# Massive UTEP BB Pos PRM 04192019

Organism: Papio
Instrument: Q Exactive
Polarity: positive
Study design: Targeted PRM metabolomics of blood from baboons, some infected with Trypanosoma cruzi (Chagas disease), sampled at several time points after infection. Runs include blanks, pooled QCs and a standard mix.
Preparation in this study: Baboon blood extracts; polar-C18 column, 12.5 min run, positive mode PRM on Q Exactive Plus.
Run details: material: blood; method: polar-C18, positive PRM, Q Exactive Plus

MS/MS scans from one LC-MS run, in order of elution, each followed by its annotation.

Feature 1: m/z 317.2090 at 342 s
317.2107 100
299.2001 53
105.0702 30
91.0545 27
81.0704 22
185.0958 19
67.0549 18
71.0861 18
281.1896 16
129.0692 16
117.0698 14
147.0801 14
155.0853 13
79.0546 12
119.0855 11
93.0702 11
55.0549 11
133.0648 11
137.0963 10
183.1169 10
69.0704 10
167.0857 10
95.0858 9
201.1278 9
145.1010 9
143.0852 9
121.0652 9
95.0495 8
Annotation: Composition C20H29O3+; not identified further. Confidence 1.00.
Fragment ions: 55.0549: C4H7+; 67.0549: C5H7+; 69.0704: C5H9+; 71.0861: C5H11+; 79.0546: C6H7+; 81.0704: C6H9+; 91.0545: C7H7+; 93.0702: C7H9+; 95.0495: C6H7O+; 95.0858: C7H11+; 105.0702: C8H9+; 117.0698: C9H9+; 119.0855: C9H11+; 121.0652: C8H9O+; 129.0692: C10H9+; 133.0648: C9H9O+; 137.0963: C9H13O+; 143.0852: C11H11+; 145.1010: C11H13+; 147.0801: C10H11O+; 155.0853: C12H11+; 167.0857: C13H11+; 183.1169: C14H15+; 185.0958: C13H13O+; 201.1278: C14H17O+; 281.1896: C20H25O+ (2 H2O lost); 299.2001: C20H27O2+ (H2O lost); 317.2107: C20H29O3+ precursor

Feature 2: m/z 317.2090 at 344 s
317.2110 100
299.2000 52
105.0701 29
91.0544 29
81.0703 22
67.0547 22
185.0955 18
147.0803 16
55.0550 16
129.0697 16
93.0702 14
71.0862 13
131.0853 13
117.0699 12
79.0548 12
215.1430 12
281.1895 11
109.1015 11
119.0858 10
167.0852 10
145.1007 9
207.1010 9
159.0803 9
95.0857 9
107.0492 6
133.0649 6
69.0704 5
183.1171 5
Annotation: Composition C20H29O3+; not identified further. Confidence 0.97.
Fragment ions: 55.0550: C4H7+; 67.0547: C5H7+; 69.0704: C5H9+; 71.0862: C5H11+; 79.0548: C6H7+; 81.0703: C6H9+; 91.0544: C7H7+; 93.0702: C7H9+; 95.0857: C7H11+; 105.0701: C8H9+; 107.0492: C7H7O+; 109.1015: C8H13+; 117.0699: C9H9+; 119.0858: C9H11+; 129.0697: C10H9+; 131.0853: C10H11+; 133.0649: C9H9O+; 145.1007: C11H13+; 147.0803: C10H11O+; 159.0803: C11H11O+; 167.0852: C13H11+; 183.1171: C14H15+; 185.0955: C13H13O+; 207.1010: C12H15O3+; 215.1430: C15H19O+; 281.1895: C20H25O+ (2 H2O lost); 299.2000: C20H27O2+ (H2O lost); 317.2110: C20H29O3+ precursor

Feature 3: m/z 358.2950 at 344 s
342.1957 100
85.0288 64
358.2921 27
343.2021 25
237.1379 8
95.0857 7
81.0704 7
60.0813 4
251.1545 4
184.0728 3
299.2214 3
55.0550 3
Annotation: CAR 13:0, C20H39NO4, [M+H]+; acylcarnitine by its class-specific fragments.
Fragment ions: 81.0704: C6H9+; 85.0288: C4H5O2+; 95.0857: C7H11+; 358.2921: C20H40NO4+ precursor

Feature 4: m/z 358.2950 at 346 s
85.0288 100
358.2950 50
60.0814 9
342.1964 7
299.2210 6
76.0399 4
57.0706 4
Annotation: acylcarnitine; CAR 13:0; C20H39NO4; [M+H]+.
Fragment ions: 57.0706: C4H9+; 60.0814: C3H10N+; 76.0399: C2H6NO2+; 85.0288: C4H5O2+; 299.2210: C17H31O4+ (C3H9N lost); 358.2950: C20H40NO4+ precursor

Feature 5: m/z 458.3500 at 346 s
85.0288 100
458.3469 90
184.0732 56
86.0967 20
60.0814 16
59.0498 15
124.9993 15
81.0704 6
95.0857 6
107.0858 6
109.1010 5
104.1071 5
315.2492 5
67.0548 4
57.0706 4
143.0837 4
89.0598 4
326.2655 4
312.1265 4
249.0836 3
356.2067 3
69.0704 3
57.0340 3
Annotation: Level 3: CAR 18:1;O2 | C25H47NO6 | [M+H]+.
Fragment ions: 57.0706: C4H9+; 59.0498: C3H7O+; 60.0814: C3H10N+; 67.0548: C5H7+; 81.0704: C6H9+; 85.0288: C4H5O2+; 86.0967: C5H12N+; 95.0857: C7H11+; 104.1071: C5H14NO+; 107.0858: C8H11+; 109.1010: C8H13+; 458.3469: C25H48NO6+ precursor

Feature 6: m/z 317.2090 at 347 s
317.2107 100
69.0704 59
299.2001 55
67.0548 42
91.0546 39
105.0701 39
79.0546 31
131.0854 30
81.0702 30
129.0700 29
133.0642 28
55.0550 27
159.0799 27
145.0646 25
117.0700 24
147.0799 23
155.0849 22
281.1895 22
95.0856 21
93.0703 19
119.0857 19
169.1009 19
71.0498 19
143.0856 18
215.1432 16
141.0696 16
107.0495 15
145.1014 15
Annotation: Composition C20H29O3+; not identified further. Confidence 1.00.
Fragment ions: 55.0550: C4H7+; 67.0548: C5H7+; 69.0704: C5H9+; 71.0498: C4H7O+; 79.0546: C6H7+; 81.0702: C6H9+; 91.0546: C7H7+; 93.0703: C7H9+; 95.0856: C7H11+; 105.0701: C8H9+; 107.0495: C7H7O+; 117.0700: C9H9+; 119.0857: C9H11+; 129.0700: C10H9+; 131.0854: C10H11+; 133.0642: C9H9O+; 141.0696: C11H9+; 143.0856: C11H11+; 145.0646: C10H9O+; 145.1014: C11H13+; 147.0799: C10H11O+; 155.0849: C12H11+; 159.0799: C11H11O+; 169.1009: C13H13+; 215.1432: C15H19O+; 281.1895: C20H25O+ (2 H2O lost); 299.2001: C20H27O2+ (H2O lost); 317.2107: C20H29O3+ precursor

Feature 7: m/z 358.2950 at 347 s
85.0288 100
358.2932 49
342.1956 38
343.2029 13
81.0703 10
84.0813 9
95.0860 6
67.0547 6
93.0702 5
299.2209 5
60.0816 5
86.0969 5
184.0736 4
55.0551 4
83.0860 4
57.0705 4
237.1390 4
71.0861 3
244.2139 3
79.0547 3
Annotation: CAR 13:0, C20H39NO4, [M+H]+; acylcarnitine by its class-specific fragments.
Fragment ions: 55.0551: C4H7+; 60.0816: C3H10N+; 67.0547: C5H7+; 81.0703: C6H9+; 83.0860: C6H11+; 84.0813: C5H10N+; 85.0288: C4H5O2+; 86.0969: C5H12N+; 93.0702: C7H9+; 95.0860: C7H11+; 299.2209: C17H31O4+ (C3H9N lost); 358.2932: C20H40NO4+ precursor

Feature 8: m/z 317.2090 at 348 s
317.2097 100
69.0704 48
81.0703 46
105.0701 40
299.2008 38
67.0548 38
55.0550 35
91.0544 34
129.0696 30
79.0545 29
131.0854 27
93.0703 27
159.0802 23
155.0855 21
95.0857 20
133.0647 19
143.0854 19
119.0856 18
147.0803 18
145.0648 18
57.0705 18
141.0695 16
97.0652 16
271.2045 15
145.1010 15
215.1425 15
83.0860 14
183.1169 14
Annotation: Composition C20H29O3+; not identified further. Confidence 0.96.
Fragment ions: 55.0550: C4H7+; 57.0705: C4H9+; 67.0548: C5H7+; 69.0704: C5H9+; 79.0545: C6H7+; 81.0703: C6H9+; 83.0860: C6H11+; 91.0544: C7H7+; 93.0703: C7H9+; 95.0857: C7H11+; 97.0652: C6H9O+; 105.0701: C8H9+; 119.0856: C9H11+; 129.0696: C10H9+; 131.0854: C10H11+; 133.0647: C9H9O+; 141.0695: C11H9+; 143.0854: C11H11+; 145.0648: C10H9O+; 145.1010: C11H13+; 147.0803: C10H11O+; 155.0855: C12H11+; 159.0802: C11H11O+; 183.1169: C14H15+; 215.1425: C15H19O+; 271.2045: C19H27O+ (CH2O2 lost); 299.2008: C20H27O2+ (H2O lost); 317.2097: C20H29O3+ precursor
